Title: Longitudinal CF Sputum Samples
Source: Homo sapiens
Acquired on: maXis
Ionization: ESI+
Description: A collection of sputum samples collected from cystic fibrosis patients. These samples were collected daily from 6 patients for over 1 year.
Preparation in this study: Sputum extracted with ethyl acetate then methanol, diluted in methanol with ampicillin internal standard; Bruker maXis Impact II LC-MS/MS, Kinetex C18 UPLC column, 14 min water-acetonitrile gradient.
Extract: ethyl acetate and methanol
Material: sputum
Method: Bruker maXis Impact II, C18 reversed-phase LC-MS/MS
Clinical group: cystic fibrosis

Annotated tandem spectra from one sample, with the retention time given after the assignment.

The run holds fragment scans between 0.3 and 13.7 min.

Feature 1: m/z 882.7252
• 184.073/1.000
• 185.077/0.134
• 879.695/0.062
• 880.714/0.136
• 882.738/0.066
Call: Lipid: PC O-44:3 (C52H100NO7P, [M+H]+). Retention 10.3 min.

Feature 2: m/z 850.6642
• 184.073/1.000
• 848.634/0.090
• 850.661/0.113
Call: Lipid: PC O-42:5 (C50H92NO7P, [M+H]+). Only the total of carbons and double bonds is known. Retention 11.6 min.

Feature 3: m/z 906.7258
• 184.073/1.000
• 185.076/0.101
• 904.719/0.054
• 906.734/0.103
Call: C54H101NO7P+; most likely C54H100NO7P as [M+H]+. No structure assigned. Class: Glycerophospholipids. Retention 9.9 min.

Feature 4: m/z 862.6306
• 184.073/1.000
• 185.077/0.172
• 264.267/0.108 (C18H34N+)
• 520.512/0.069
• 858.715/0.043
• 859.605/0.055
• 859.734/0.041
Call: Lipid: PC 42:6 (C50H88NO8P, [M+H]+). Retention 9.9 min.

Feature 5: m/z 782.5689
• 146.982/0.129 (C2H5NaO4P+)
• 184.073/1.000
• 185.079/0.045
• 337.270/0.050 (C19H38NaO3+)
• 389.301/0.077 (C23H42NaO3+)
• 577.517/0.062
• 599.500/0.126
• 600.503/0.055
• 723.494/0.123 (C39H73NaO8P+)
• 724.499/0.048
• 782.565/0.181 (C42H82NNaO8P+ precursor)
Call: The ion is C42H82NNaO8P+. Class: Glycerophospholipids. Retention 11.0 min.

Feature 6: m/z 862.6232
• 184.076/0.065
• 264.267/0.768 (C18H34N+)
• 265.272/0.133
• 282.275/0.058
• 490.499/0.044 (C33H64NO+)
• 502.499/0.149 (C34H64NO+)
• 503.498/0.055
• 520.507/1.000 (C34H66NO2+)
• 521.510/0.303
• 522.514/0.059
• 844.610/0.140
• 845.615/0.070
Call: [M+H]+ of Hex2Cer 18:1;O2/16:0, C46H87NO13; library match, given at the level the spectrum supports. Class: dihexosylceramide. Retention 11.2 min.

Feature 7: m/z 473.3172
• 164.086/0.069
• 179.102/0.050
• 189.123/0.040
• 215.086/0.045 (C17H11+)
• 230.098/0.045
• 249.067/0.363 (C13H14O3P+)
• 250.065/0.091
• 256.007/0.046
• 287.143/0.046
• 302.293/0.059
• 305.128/1.000 (C17H22O3P+)
• 306.132/0.158
• 317.740/0.063
• 361.191/0.924 (C21H30O3P+)
• 362.198/0.255
• 363.197/0.060
• 417.256/0.111
Call: C29H46O3P+; most likely C29H45O3P as [M+H]+. No structure assigned. Class: Benzene and substituted derivatives. Retention 9.8 min.
Chance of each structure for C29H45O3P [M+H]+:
CC(C)(C)c1ccc(OP(C)(=O)Oc2ccc(C(C)(C)C)cc2C(C)(C)C)c(C(C)(C)C)c1 (25%)
bis(2,4-ditert-butylphenyl) methyl phosphite, COP(Oc1ccc(C(C)(C)C)cc1C(C)(C)C)Oc1ccc(C(C)(C)C)cc1C(C)(C)C (14%)
Cc1cc(C(C)(C)C)c(OP(O)Oc2ccc(C(C)(C)C)cc2C(C)(C)C)c(C(C)(C)C)c1 (11%)
something else (50%)

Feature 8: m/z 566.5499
• 252.269/0.172 (C17H34N+)
• 264.267/1.000 (C18H34N+)
• 265.270/0.139
• 266.274/0.046
• 282.278/0.265 (C18H36NO+)
Call: Fragments are those of a ceramide. Mass fits Cer 18:1;O2/18:0, C36H71NO3, as [M+H]+. Double-bond positions are not determined. Retention 11.4 min.

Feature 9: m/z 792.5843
• 184.073/1.000
• 185.076/0.100
• 605.548/0.160 (C39H73O4+)
• 606.553/0.085
• 788.615/0.052
• 789.619/0.046
Call: Level 3: PC O-38:6 | C46H82NO7P | [M+H]+. Retention 10.2 min.

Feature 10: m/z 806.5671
• 146.980/0.090
• 184.072/1.000
• 625.514/0.086 (C34H74O7P+)
• 749.504/0.100
• 806.569/0.051 (C46H81NO8P+ precursor)
Call: C46H81NO8P+; most likely C46H80NO8P as [M+H]+. No structure assigned. Retention 10.1 min.

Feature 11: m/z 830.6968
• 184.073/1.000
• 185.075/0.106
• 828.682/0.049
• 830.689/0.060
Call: Level 3: PC O-40:1 | C48H96NO7P | [M+H]+. Retention 11.2 min.

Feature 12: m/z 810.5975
• 146.981/0.140 (C2H5NaO4P+)
• 184.073/1.000
• 185.076/0.054
• 207.997/0.076 (C3H8NNaO6P+)
• 605.548/0.042
• 625.514/0.059
• 627.527/0.055
• 749.507/0.071
• 751.522/0.063 (C41H77NaO8P+)
• 808.581/0.131
• 810.595/0.172 (C44H86NNaO8P+ precursor)
Call: The ion is C44H86NNaO8P+. Class: Glycerophospholipids. Retention 10.6 min.

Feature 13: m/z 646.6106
• 109.100/0.040
• 121.061/0.040
• 123.040/0.090
• 133.090/0.042
• 164.086/0.051
• 177.117/0.043
• 179.073/0.061
• 200.171/0.043
• 209.078/0.065
• 250.257/0.099
• 251.253/0.055
• 252.259/0.075
• 253.100/0.049
• 262.251/0.428 (C18H32N+)
• 263.163/0.047 (C16H23O3+)
• 263.254/0.092
• 264.267/1.000 (C18H34N+)
• 265.268/0.118
• 280.261/0.051
• 281.134/0.050
• 282.277/0.121 (C18H36NO+)
• 303.198/0.071
• 355.194/0.045
• 628.597/0.056
• 643.514/0.055
• 644.540/0.042
Call: [M+H]+ of Cer 42:3;O2, C42H79NO3 (rule-based lipid annotation). Only the total of carbons and double bonds is known. Retention 11.5 min.

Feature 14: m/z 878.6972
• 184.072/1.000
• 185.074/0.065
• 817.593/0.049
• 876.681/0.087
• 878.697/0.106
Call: [M+H]+ of PC O-44:5, C52H96NO7P (rule-based lipid annotation). Retention 11.4 min.

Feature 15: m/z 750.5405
• 95.085/0.045 (C7H11+)
• 119.086/0.059 (C9H11+)
• 121.098/0.060
• 149.133/0.046
• 171.120/0.041
• 184.072/1.000
• 185.080/0.088 (C9H13O4+)
• 203.181/0.084
• 279.266/0.044 (C19H35O+)
• 294.314/0.049 (C20H40N+)
• 307.306/0.043
• 361.272/0.902 (C23H37O3+)
• 362.276/0.142
• 387.291/0.075
• 389.303/0.055 (C25H41O3+)
• 392.290/0.118 (C20H43NO4P+)
• 605.546/0.088 (C39H73O4+)
• 606.550/0.164
• 607.565/0.058 (C39H75O4+)
• 611.539/0.086 (C41H71O3+)
• 750.543/0.044 (C43H77NO7P+ precursor)
Call: The ion is C43H77NO7P+. Class: Glycerophospholipids. Retention 11.3 min.

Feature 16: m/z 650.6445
• 123.109/0.073
• 161.093/0.070
• 179.107/0.068 (C11H15O2+)
• 181.084/0.125
• 211.094/0.073
• 237.109/0.101
• 238.083/0.100
• 250.144/0.067
• 252.271/0.116
• 263.126/0.088
• 264.267/1.000 (C18H34N+)
• 264.312/0.068
• 265.270/0.264
• 267.117/0.075
• 279.157/0.079
• 282.280/0.292
• 283.288/0.093
• 291.120/0.074
• 306.181/0.072
• 309.281/0.083
• 333.216/0.068
• 335.106/0.073
• 364.293/0.097
• 376.176/0.085
• 379.207/0.099
• 395.212/0.067
• 401.161/0.071
• 523.291/0.073
• 531.350/0.078
• 599.541/0.072
• 632.631/0.123 (C42H82NO2+)
• 633.628/0.123
• 634.635/0.113
• 647.378/0.071
• 647.487/0.071
• 648.419/0.079
Call: ceramide; Cer 18:1;O2/24:0; C42H83NO3; [M+H]+. Retention 10.9 min.

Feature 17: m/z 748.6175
• 184.073/1.000
• 185.078/0.088
• 361.272/0.177 (C23H37O3+)
• 605.547/0.188 (C39H73O4+)
• 606.555/0.130 (C35H77NO4P+)
Call: ether phosphatidylcholine; PC O-34:0; C42H86NO7P; [M+H]+. Retention 10.8 min.
